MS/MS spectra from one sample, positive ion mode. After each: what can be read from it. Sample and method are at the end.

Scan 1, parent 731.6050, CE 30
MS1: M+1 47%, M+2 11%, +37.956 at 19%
86.0970 7 C5H12N+
124.9999 3
184.0732 100 C5H15NO4P+
185.0769 3
Interpretation: sphingomyelin; SM 36:1;O2; C41H83N2O6P; [M+H]+. RT = 9.9 min

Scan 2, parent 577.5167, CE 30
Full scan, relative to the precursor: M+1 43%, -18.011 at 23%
55.0552 30 C4H7+
57.0707 97 C4H9+
67.0550 42 C5H7+
69.0706 68 C5H9+
71.0862 80 C5H11+
81.0706 58 C6H9+
83.0862 78 C6H11+
85.1018 48 C6H13+
93.0706 29 C7H9+
95.0863 100 C7H11+
109.1015 50 C8H13+
135.1165 31 C10H15+
136.9406 29
577.5204 28 C37H69O4+ precursor
Interpretation: Best ion formula, uncertain: C37H69O4+. RT = 10.0 min

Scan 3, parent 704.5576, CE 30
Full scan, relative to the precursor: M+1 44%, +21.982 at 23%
86.0970 8 C5H12N+
125.0000 3
184.0732 100 C5H15NO4P+
185.0768 5
Interpretation: Lipid: PC O-31:1 (C39H78NO7P, [M+H]+). RT = 9.9 min

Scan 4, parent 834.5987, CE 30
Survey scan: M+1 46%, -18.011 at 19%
86.0970 10 C5H12N+
124.9998 3
184.0733 100 C5H15NO4P+
185.0767 5
Interpretation: phosphatidylcholine; PC 40:6; C48H84NO8P; [M+H]+. RT = 9.9 min

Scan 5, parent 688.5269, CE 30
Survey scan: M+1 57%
57.0707 19 C4H9+
69.0706 24 C5H9+
81.0704 23 C6H9+
83.0861 20 C6H11+
95.0861 33 C7H11+
97.0650 13 C6H9O+
97.1015 17 C7H13+
135.1166 15 C10H15+
184.0731 100 C5H15NO4P+
252.2685 21
311.2575 31
339.2889 77
340.2924 26
350.2447 16
Interpretation: Lipid: PC O-30:2 (C38H74NO7P, [M+H]+). RT = 10.0 min

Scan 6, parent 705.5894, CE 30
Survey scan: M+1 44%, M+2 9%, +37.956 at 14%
86.0970 8 C5H12N+
124.9999 3
184.0732 100 C5H15NO4P+
185.0769 6
Interpretation: Lipid: SM 34:0;O2 (C39H81N2O6P, [M+H]+). RT = 9.6 min

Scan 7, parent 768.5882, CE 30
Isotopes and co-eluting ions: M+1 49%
86.0970 9 C5H12N+
95.0859 3
124.9999 3
184.0733 100 C5H15NO4P+
185.0768 4
627.5341 4
628.5386 2
Interpretation: Level 3: PC O-36:4 | C44H82NO7P | [M+H]+. RT = 10.0 min

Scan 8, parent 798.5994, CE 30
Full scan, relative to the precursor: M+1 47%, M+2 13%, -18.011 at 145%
59.0612 2
86.0970 10 C5H12N+
125.0000 4
184.0733 100 C5H15NO4P+
185.0767 7
Interpretation: Composition C45H85NO8P+; not identified further. Likely class: Glycerophospholipids. RT = 9.9 min

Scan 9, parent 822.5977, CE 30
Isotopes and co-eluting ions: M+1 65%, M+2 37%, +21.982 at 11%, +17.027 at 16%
59.0613 8
86.0970 12 C5H12N+
92.0789 3
124.9998 2
162.9557 4
184.0733 100 C5H15NO4P+
185.0771 7
Interpretation: Composition C47H85NO8P+; not identified further. Likely class: Glycerophospholipids. RT = 9.8 min

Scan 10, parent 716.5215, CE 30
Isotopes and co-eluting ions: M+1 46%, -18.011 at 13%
67.0550 3
69.0707 4
81.0705 5 C6H9+
83.0862 4
86.0970 8 C5H12N+
95.0861 6 C7H11+
97.1017 4
109.1015 3
121.1012 3
124.9998 3
184.0732 100 C5H15NO4P+
185.0768 5
575.5029 16
576.5065 7
Interpretation: Composition C39H75NO8P+; not identified further. Likely class: Glycerophospholipids. RT = 9.7 min

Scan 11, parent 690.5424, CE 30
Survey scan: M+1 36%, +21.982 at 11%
57.0708 8 C4H9+
69.0706 6 C5H9+
71.0863 9 C5H11+
81.0705 6 C6H9+
83.0861 7 C6H11+
85.1018 5 C6H13+
86.0969 8 C5H12N+
92.0767 4
95.0859 11 C7H11+
109.1015 5 C8H13+
184.0732 100 C5H15NO4P+
185.0769 6
549.4885 28 C35H65O4+
550.4908 12
Interpretation: ether phosphatidylcholine; PC O-30:1; C38H76NO7P; [M+H]+. RT = 9.6 min

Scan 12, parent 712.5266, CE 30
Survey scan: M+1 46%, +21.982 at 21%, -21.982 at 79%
67.0551 41 C5H7+
71.0863 25 C5H11+
81.0706 54 C6H9+
83.0863 30 C6H11+
92.0789 26
93.0704 42 C7H9+
95.0861 64 C7H11+
109.1008 28 C8H13+
121.1014 22 C9H13+
136.9406 23
184.0735 53 C5H15NO4P+
213.1124 27 C11H17O4+
335.2584 100 C21H35O3+
363.2899 83 C23H39O3+
Interpretation: ether phosphatidylcholine; PC O-32:4; C40H74NO7P; [M+H]+. Sum composition; the individual chains are not resolved. RT = 9.9 min

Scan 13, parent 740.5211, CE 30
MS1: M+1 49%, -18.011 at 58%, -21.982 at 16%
67.0551 2
81.0705 3
86.0970 11 C5H12N+
95.0860 4
124.9999 3
146.9817 6
184.0733 100 C5H15NO4P+
185.0770 6
599.5031 6
600.5069 3
Interpretation: Composition C41H75NO8P+; not identified further. Likely class: Glycerophospholipids. RT = 9.6 min

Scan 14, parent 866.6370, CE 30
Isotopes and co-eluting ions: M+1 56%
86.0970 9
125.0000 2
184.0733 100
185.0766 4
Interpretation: Unassigned. RT = 9.8 min

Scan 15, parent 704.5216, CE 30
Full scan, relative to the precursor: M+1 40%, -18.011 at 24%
81.0707 2
83.0862 2
86.0970 7 C5H12N+
95.0861 3
124.9998 3
184.0733 100 C5H15NO4P+
185.0766 6
563.5038 8 C36H67O4+
564.5067 4
Interpretation: Composition C38H75NO8P+; not identified further. Likely class: Glycerophospholipids. RT = 9.8 min

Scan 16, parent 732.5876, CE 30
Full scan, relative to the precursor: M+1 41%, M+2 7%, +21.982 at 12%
86.0970 7 C5H12N+
124.9999 3
184.0732 100 C5H15NO4P+
185.0769 5
Interpretation: ether phosphatidylcholine; PC O-33:1; C41H82NO7P; [M+H]+. RT = 10.0 min

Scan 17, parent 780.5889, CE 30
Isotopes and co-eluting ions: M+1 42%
57.0707 2
59.0612 2
86.0971 15 C5H12N+
104.1074 4
124.9999 3
146.9816 11
184.0732 100 C5H15NO4P+
185.0767 7
597.4828 3
Interpretation: Likely formula C45H82NO7P ([M+H]+, ion C45H83NO7P+). Likely class: Glycerophospholipids. RT = 9.9 min

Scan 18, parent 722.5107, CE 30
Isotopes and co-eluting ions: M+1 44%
67.0550 26 C5H7+
79.0550 23 C6H7+
81.0706 23 C6H9+
91.0547 22 C7H7+
93.0704 25 C7H9+
95.0861 25 C7H11+
107.0859 15 C8H11+
119.0858 14 C9H11+
121.1014 15 C9H13+
131.0857 15 C10H11+
184.0733 100 C5H15NO4P+
266.2835 17
359.2573 32
364.2607 19
Interpretation: Composition C41H73NO7P+; not identified further. Likely class: Glycerophospholipids. RT = 9.8 min

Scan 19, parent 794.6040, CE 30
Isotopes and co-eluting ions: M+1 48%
57.0708 2
67.0551 2
71.0863 3
81.0705 2
86.0970 9 C5H12N+
91.0548 2
95.0860 4
125.0000 4
184.0733 100 C5H15NO4P+
185.0767 6
653.5490 6 C36H78O7P+
654.5528 3
Interpretation: ether phosphatidylcholine; PC O-38:5; C46H84NO7P; [M+H]+. RT = 10.0 min

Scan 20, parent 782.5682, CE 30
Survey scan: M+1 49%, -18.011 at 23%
86.0970 13 C5H12N+
124.9999 4
146.9817 10 C2H5NaO4P+
184.0732 100
185.0769 6
597.4852 2
Interpretation: Composition C42H82NNaO8P+; not identified further. Likely class: Glycerophospholipids. RT = 9.6 min

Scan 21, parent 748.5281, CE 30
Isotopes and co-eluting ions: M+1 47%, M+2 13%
86.0970 8 C5H12N+
124.9999 4
184.0732 100 C5H15NO4P+
185.0768 8
Interpretation: Composition C43H75NO7P+; not identified further. Likely class: Glycerophospholipids. RT = 9.8 min

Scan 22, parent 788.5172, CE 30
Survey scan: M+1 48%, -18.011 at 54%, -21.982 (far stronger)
71.0863 4 C5H11+
81.0705 4
83.0862 4
86.0970 11 C5H12N+
95.0860 6 C7H11+
120.9664 12
125.0000 4
164.0082 12 C2H8NNaO4P+
184.0733 100
185.0768 14
186.0779 4
605.5513 11
647.5009 10
648.5029 5
Interpretation: Composition C43H76NNaO8P+; not identified further. Likely class: Glycerophospholipids. This ion alone may not settle the call. RT = 9.9 min

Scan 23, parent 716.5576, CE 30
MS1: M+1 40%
86.0970 8 C5H12N+
125.0000 3
184.0733 100 C5H15NO4P+
185.0766 6
Interpretation: Lipid: PC O-32:2 (C40H78NO7P, [M+H]+). RT = 9.6 min

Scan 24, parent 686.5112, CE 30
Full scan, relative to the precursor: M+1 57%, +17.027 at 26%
59.0613 15
69.0706 22 C5H9+
81.0706 27 C6H9+
83.0862 20 C6H11+
93.0702 15 C7H9+
95.0860 26 C7H11+
109.1016 23 C8H13+
184.0737 63 C5H15NO4P+
265.2503 17
337.2728 100
338.2748 26
350.2469 19 C17H37NO4P+
523.4694 18
605.6817 16
Interpretation: Level 3: PC O-30:3 | C38H72NO7P | [M+H]+. Only the total of carbons and double bonds is known. RT = 9.8 min

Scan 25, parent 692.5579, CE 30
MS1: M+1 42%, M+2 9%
86.0970 8 C5H12N+
124.9999 3
184.0732 100 C5H15NO4P+
185.0767 7
Interpretation: Level 3: PC O-30:0 | C38H78NO7P | [M+H]+. RT = 9.8 min

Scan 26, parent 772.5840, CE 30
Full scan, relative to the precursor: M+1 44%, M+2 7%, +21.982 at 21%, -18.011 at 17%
60.0817 2
86.0970 8 C5H12N+
125.0000 4
184.0733 100 C5H15NO4P+
185.0769 7
Interpretation: Composition C43H83NO8P+; not identified further. Likely class: Glycerophospholipids. RT = 9.8 min

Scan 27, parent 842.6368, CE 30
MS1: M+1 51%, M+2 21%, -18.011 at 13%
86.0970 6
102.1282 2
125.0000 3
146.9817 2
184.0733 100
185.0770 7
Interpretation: Unassigned. RT = 9.9 min

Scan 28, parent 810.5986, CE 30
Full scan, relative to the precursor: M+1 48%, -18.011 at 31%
86.0970 12 C5H12N+
124.9999 4
146.9817 13
184.0732 100 C5H15NO4P+
185.0765 5
625.5170 4
626.5199 2
Interpretation: Likely formula C46H84NO8P ([M+H]+, ion C46H85NO8P+). Likely class: Glycerophospholipids. RT = 10.0 min

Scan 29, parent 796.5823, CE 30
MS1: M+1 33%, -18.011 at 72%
60.0817 2
81.0705 2
86.0970 15 C5H12N+
92.0776 3
95.0861 2
125.0000 4 C2H6O4P+
146.9819 5
162.9557 4
184.0733 100 C5H15NO4P+
185.0769 9
294.3157 3
392.2918 3
652.5331 2
Interpretation: Likely formula C45H82NO8P ([M+H]+, ion C45H83NO8P+). Likely class: Glycerophospholipids. RT = 9.8 min

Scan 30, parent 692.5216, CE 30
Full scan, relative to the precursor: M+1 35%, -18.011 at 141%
57.0708 4 C4H9+
71.0862 4 C5H11+
81.0705 4
85.1021 4
86.0970 8 C5H12N+
92.0770 4
95.0862 6 C7H11+
97.1017 3
109.1019 3
123.1168 3
184.0733 100 C5H15NO4P+
185.0764 6
470.7024 3
551.5015 9
Interpretation: Composition C37H75NO8P+; not identified further. Likely class: Glycerophospholipids. RT = 10.0 min

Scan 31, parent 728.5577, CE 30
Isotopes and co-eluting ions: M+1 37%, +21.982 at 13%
86.0971 10 C5H12N+
124.9999 3
146.9816 4
184.0733 100 C5H15NO4P+
185.0769 5
Interpretation: Likely formula C41H78NO7P ([M+H]+, ion C41H79NO7P+). Likely class: Glycerophospholipids. RT = 9.6 min

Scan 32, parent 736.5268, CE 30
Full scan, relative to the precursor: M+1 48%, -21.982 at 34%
67.0551 8 C5H7+
79.0550 7 C6H7+
81.0705 9 C6H9+
86.0971 9 C5H12N+
91.0547 7 C7H7+
93.0704 10 C7H9+
95.0861 8 C7H11+
107.0860 6 C8H11+
119.0859 7 C9H11+
146.9818 7
184.0733 100 C5H15NO4P+
185.0766 10
280.2993 5
359.2578 10
Interpretation: Composition C42H75NO7P+; not identified further. Likely class: Glycerophospholipids. RT = 9.8 min

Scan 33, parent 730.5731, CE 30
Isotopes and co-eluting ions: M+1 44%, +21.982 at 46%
86.0970 8 C5H12N+
125.0001 3
184.0733 100 C5H15NO4P+
185.0770 5
589.5172 2
Interpretation: Composition C41H81NO7P+; not identified further. Likely class: Glycerophospholipids. RT = 9.9 min

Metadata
Sample origin: Homo sapiens
MS platform: Thermo Q Exactive Orbitrap
Strain: THP1
Material: cultured cells
Genotype: IFITM3 overexpression
Sample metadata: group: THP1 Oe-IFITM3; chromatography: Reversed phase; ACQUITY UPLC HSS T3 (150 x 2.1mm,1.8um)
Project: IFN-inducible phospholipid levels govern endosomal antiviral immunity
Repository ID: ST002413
